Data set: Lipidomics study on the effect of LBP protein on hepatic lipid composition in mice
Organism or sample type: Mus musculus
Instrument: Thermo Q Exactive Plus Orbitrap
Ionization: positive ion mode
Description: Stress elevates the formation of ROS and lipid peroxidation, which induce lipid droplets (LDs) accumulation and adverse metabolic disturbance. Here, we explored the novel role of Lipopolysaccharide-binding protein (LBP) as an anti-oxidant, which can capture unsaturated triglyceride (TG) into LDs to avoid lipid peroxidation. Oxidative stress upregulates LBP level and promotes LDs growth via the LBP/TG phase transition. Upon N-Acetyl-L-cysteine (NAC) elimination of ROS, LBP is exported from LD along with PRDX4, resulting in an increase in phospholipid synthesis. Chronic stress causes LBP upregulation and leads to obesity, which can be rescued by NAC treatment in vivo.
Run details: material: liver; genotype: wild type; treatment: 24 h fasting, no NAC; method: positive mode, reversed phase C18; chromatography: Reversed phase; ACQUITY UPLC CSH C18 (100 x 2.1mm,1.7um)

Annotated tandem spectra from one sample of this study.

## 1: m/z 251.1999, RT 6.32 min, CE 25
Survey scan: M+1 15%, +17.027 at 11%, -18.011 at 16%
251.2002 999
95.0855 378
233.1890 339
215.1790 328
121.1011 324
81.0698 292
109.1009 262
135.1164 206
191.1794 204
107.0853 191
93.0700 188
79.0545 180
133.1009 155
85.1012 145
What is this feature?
Ion formula C16H27O2+; adduct and structure open.
Fragment ions: 79.0545 = C6H7+ (C10H20O2 lost); 81.0698 = C6H9+ (C10H18O2 lost); 85.1012 = C6H13+ (C10H14O2 lost); 93.0700 = C7H9+ (C9H18O2 lost); 95.0855 = C7H11+ (C9H16O2 lost); 107.0853 = C8H11+ (C8H16O2 lost); 109.1009 = C8H13+ (C8H14O2 lost); 121.1011 = C9H13+ (C7H14O2 lost); 133.1009 = C10H13+ (C6H14O2 lost); 135.1164 = C10H15+ (C6H12O2 lost); 191.1794 = C14H23+ (C2H4O2 lost); 215.1790 = C16H23+ (2 H2O lost); 251.2002 = C16H27O2+ precursor

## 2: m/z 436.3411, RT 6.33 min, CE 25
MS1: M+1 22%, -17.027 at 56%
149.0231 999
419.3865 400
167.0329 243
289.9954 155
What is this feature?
Ion formula C26H46NO4+; adduct and structure open. Likely class: Benzene and substituted derivatives.
Fragment ions: 149.0231 = C8H5O3+
Ranked candidates for C26H42O4 [M+NH4]+: 0.23 Dinonyl phthalate, CCCCCCCCCOC(=O)c1ccccc1C(=O)OCCCCCCCCC; 0.08 2-octadecoxycarbonylbenzoic acid, CCCCCCCCCCCCCCCCCCOC(=O)c1ccccc1C(=O)O; 0.06 Octyl decyl phthalate, CCCCCCCCCCOC(=O)c1ccccc1C(=O)OCCCCCCCC; 0.05 bis(2-ethylheptyl) benzene-1,2-dicarboxylate, CCCCCC(CC)COC(=O)c1ccccc1C(=O)OCC(CC)CCCCC; 0.04 2-(11-methylheptadecoxycarbonyl)benzoic acid, CCCCCCC(C)CCCCCCCCCCOC(=O)c1ccccc1C(=O)O; 0.54 none of these

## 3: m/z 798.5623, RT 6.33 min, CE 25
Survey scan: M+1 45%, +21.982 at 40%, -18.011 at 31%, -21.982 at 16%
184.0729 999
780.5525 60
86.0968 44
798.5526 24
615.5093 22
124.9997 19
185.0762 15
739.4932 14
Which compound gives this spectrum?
Lipid PC 36:4;O (C44H80NO9P, [M+H]+); chains and positions are not fixed.
Fragment ions: 86.0968 = C5H12N+; 184.0729 = C5H15NO4P+; 780.5525 = C44H79NO8P+ (H2O lost)

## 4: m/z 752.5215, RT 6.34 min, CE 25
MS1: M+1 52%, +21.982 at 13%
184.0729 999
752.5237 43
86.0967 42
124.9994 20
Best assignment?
Lipid PC 34:5 (C42H74NO8P, [M+H]+); chains and positions are not fixed.
Fragment ions: 86.0967 = C5H12N+; 184.0729 = C5H15NO4P+; 752.5237 = C42H75NO8P+ precursor

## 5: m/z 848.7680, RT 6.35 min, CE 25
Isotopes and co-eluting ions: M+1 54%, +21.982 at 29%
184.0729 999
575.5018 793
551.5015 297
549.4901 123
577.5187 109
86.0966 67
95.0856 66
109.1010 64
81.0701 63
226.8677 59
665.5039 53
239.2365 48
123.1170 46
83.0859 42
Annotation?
[M+NH4]+ of TG 50:2, C53H98O6 (rule-based lipid annotation). Only the total of carbons and double bonds is known.
Fragment ions: 81.0701 = C6H9+; 83.0859 = C6H11+; 95.0856 = C7H11+; 109.1010 = C8H13+; 123.1170 = C9H15+; 239.2365 = C16H31O+; 549.4901 = C35H65O4+; 575.5018 = C37H67O4+; 577.5187 = C37H69O4+

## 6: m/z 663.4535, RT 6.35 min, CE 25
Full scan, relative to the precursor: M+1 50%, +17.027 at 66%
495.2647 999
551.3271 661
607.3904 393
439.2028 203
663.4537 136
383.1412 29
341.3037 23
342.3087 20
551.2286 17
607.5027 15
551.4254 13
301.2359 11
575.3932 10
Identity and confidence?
C42H63O4P, seen as [M+H]+. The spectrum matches Tris(2,4-di-tert-butylphenyl)phosphate, CC(C)(C)c1cc(C(C)(C)C)ccc1OP(=O)(Oc1ccc(C(C)(C)C)cc1C(C)(C)C)Oc1ccc(C(C)(C)C)cc1C(C)(C)C (MSI level 2). Belongs to Organic acids and derivatives / Organic phosphoric acids and derivatives.
Fragment ions: 383.1412 = C22H24O4P+; 439.2028 = C26H32O4P+; 495.2647 = C30H40O4P+ (C12H24 lost); 551.3271 = C34H48O4P+ (C8H16 lost); 607.3904 = C38H56O4P+ (C4H8 lost); 663.4537 = C42H64O4P+ precursor

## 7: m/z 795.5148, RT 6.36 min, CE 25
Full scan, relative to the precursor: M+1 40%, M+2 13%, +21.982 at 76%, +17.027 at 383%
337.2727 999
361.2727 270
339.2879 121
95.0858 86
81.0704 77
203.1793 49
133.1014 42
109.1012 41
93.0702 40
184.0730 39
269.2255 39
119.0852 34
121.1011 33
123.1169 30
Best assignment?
Best ion formula, uncertain: C44H76O10P+.
Fragment ions: 81.0704 = C6H9+; 93.0702 = C7H9+; 95.0858 = C7H11+; 109.1012 = C8H13+; 133.1014 = C10H13+; 203.1793 = C15H23+; 337.2727 = C21H37O3+; 361.2727 = C23H37O3+

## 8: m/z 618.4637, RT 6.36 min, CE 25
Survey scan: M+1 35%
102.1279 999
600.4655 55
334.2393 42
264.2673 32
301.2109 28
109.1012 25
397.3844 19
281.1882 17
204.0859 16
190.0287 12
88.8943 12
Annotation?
Unassigned.

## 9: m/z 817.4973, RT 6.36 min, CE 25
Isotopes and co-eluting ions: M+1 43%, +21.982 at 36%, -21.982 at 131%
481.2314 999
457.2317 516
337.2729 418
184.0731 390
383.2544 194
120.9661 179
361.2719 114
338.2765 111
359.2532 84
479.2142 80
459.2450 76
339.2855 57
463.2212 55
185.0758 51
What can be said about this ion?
Not annotated.

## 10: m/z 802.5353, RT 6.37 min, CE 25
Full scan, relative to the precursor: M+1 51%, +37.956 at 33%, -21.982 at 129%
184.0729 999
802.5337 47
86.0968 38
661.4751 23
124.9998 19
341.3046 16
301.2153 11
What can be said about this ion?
Ion formula C44H78NNaO8P+; adduct and structure open. Likely class: Glycerophospholipids. This ion alone may not settle the call.

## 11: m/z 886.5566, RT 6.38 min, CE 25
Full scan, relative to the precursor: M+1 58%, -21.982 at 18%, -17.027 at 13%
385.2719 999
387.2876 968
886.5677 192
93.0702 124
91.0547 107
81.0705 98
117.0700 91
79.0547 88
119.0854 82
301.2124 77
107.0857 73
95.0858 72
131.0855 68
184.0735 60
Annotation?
Ion formula C50H81NO10P+; adduct and structure open. Likely class: Glycerophospholipids.
Fragment ions: 79.0547 = C6H7+; 81.0705 = C6H9+; 91.0547 = C7H7+; 93.0702 = C7H9+; 95.0858 = C7H11+; 107.0857 = C8H11+; 117.0700 = C9H9+; 119.0854 = C9H11+; 131.0855 = C10H11+; 184.0735 = C5H15NO4P+; 385.2719 = C18H42O6P+; 886.5677 = C50H81NO10P+ precursor

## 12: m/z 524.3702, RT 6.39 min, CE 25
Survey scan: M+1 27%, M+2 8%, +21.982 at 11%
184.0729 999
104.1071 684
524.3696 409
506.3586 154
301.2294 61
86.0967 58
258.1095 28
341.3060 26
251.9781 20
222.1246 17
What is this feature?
[M+H]+ of LPC 18:0, C26H54NO7P (rule-based lipid annotation).
Fragment ions: 86.0967 = C5H12N+; 104.1071 = C5H14NO+; 184.0729 = C5H15NO4P+; 524.3696 = C26H55NO7P+ precursor
